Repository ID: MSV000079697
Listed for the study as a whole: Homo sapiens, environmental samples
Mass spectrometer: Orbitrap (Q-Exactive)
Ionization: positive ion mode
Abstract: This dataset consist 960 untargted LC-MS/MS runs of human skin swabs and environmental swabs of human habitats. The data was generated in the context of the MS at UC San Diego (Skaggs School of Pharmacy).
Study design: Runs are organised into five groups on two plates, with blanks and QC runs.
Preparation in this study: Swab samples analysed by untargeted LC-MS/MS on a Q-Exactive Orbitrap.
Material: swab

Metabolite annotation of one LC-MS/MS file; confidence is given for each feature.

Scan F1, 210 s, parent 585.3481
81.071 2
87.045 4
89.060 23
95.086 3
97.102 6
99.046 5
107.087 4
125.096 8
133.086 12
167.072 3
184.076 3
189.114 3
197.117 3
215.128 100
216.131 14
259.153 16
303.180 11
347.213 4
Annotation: C27H53O13+; most likely C27H52O13 as [M+H]+. No structure assigned.
Candidates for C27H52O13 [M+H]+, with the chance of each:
- 0.09 O=C(O)CCCCCCCC(=O)OCCOCCOCCOCCOCCOCCOCCOCCOCCO (in silico)
- 0.08 O=C(CCCCCCCC(=O)OCCOCCOCCOCCOCCO)OCCOCCOCCOCCO (in silico)
- 0.83 something else
Peak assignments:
- m/z 89.060 C4H9O2+
- m/z 97.102 C7H13+
- m/z 133.086 C6H13O3+
- m/z 215.128 C11H19O4+
- m/z 259.153 C13H23O5+
- m/z 303.180 C15H27O6+

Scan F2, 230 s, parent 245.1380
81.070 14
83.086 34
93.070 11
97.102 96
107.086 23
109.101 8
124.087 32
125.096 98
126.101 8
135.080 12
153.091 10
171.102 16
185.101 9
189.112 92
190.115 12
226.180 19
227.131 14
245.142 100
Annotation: Not annotated.

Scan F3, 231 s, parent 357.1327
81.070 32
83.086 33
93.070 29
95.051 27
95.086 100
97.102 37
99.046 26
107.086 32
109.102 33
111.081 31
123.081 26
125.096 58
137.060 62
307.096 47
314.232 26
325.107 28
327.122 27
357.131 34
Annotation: C20H21O6+; most likely C20H20O6 as [M+H]+. No structure assigned.
Candidates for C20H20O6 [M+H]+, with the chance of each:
- 0.21 Pluviatilol, COc1cc(C2OCC3C(c4ccc5c(c4)OCO5)OCC23)ccc1O
- 0.18 Conidendrin, COc1cc(C2c3cc(O)c(OC)cc3CC3C(=O)OCC32)ccc1O
- 0.09 Balanophonin, COc1cc(C2Oc3c(OC)cc(C=CC=O)cc3C2CO)ccc1O
- 0.05 Pluviatolide, COc1cc(CC2C(=O)OCC2Cc2ccc3c(c2)OCO3)ccc1O
- 0.04 Cubebin, OC1OCC(Cc2ccc3c(c2)OCO3)C1Cc1ccc2c(c1)OCO2
- 0.43 something else
Peak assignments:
- m/z 81.070 C6H9+
- m/z 83.086 C6H11+
- m/z 93.070 C7H9+
- m/z 95.086 C7H11+
- m/z 97.102 C7H13+
- m/z 107.086 C8H11+
- m/z 109.102 C8H13+
- m/z 111.081 C7H11O+
- m/z 137.060 C8H9O2+
- m/z 307.096 C19H15O4+ (CH6O2 lost)
- m/z 325.107 C19H17O5+ (CH4O lost)
- m/z 327.122 C19H19O5+ (CH2O lost)
- m/z 357.131 precursor

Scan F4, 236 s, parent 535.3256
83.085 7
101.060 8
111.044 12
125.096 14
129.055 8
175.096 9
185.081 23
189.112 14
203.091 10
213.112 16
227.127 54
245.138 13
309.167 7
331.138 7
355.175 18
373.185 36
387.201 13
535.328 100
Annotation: Formula only (level 4): ion C30H47O8+; adduct uncertain.
Peak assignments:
- m/z 83.085 C6H11+
- m/z 101.060 C5H9O2+
- m/z 111.044 C6H7O2+
- m/z 129.055 C6H9O3+
- m/z 175.096 C8H15O4+
- m/z 185.081 C9H13O4+
- m/z 189.112 C9H17O4+
- m/z 203.091 C9H15O5+
- m/z 213.112 C11H17O4+
- m/z 227.127 C12H19O4+
- m/z 245.138 C12H21O5+
- m/z 331.138 C15H23O8+
- m/z 355.175 C18H27O7+
- m/z 373.185 C18H29O8+
- m/z 387.201 C19H31O8+
- m/z 535.328 precursor

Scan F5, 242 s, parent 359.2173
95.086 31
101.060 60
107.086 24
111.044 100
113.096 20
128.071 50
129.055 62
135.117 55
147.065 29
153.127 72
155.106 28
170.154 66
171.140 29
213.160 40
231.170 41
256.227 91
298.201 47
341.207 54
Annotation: Formula C17H30N2O6 ([M+H]+), rings plus double bonds: 4. No structure assigned.
Peak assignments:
- m/z 95.086 C7H11+
- m/z 101.060 C5H9O2+
- m/z 107.086 C8H11+
- m/z 111.044 C6H7O2+
- m/z 113.096 C7H13O+
- m/z 128.071 C6H10NO2+
- m/z 129.055 C6H9O3+
- m/z 135.117 C10H15+
- m/z 147.065 C6H11O4+
- m/z 153.127 C10H17O+
- m/z 155.106 C9H15O2+
- m/z 170.154 C10H20NO+
- m/z 213.160 C11H21N2O2+
- m/z 231.170 C11H23N2O3+
- m/z 256.227 C15H30NO2+
- m/z 298.201 C16H28NO4+ (CH3NO2 lost)
- m/z 341.207 C17H29N2O5+ (H2O lost)
